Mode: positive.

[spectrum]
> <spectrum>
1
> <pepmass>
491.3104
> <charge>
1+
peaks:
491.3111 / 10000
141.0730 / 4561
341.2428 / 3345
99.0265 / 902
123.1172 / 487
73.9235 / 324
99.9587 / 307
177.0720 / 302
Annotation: Not annotated. tR 491 s.

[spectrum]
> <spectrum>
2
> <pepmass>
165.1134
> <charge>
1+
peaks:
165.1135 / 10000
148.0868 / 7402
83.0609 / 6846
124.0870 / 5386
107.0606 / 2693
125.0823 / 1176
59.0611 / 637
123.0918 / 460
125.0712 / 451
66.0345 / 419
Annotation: Fragment formulas: 148.0868 C8H10N3+, 83.0609 C4H7N2+. Ion formula C8H13N4+; adduct and structure open. Estimated probability 1.00. tR 709 s.

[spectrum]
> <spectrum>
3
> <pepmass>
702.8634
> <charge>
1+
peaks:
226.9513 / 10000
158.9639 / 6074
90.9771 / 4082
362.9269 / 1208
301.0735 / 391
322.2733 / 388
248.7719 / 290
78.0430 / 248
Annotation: No confident match or formula. tR 710 s.

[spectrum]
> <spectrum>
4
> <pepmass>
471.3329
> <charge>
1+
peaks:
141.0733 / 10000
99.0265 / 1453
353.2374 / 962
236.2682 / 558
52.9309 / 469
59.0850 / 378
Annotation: No confident match or formula. tR 474 s.

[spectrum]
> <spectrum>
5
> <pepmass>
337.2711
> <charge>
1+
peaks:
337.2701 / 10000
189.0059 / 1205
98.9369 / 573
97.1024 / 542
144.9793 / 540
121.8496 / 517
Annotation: No confident match or formula. tR 477 s.

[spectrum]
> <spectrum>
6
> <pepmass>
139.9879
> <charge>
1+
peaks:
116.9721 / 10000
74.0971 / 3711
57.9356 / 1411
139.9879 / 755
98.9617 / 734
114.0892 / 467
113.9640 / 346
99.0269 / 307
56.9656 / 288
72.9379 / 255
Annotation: Unknown. tR 463 s.

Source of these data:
Species: Rattus norvegicus
Mass spectrometer: Q Exactive
Study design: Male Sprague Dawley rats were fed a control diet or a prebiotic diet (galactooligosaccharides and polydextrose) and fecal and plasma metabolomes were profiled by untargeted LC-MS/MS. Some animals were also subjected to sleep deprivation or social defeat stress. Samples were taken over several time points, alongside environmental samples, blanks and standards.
Run details: sleep: ad libitum; strain: Sprague Dawley; latitude and longitude as deposited: 42.06 N, 87.67 W; treatment: control diet; material: feces; extract: methanol-water methanol-water (1:1); method: C18 reverse phase, positive mode, Q Exactive; time: time point 3
Dataset: ONR Primary - Stool and Plasma
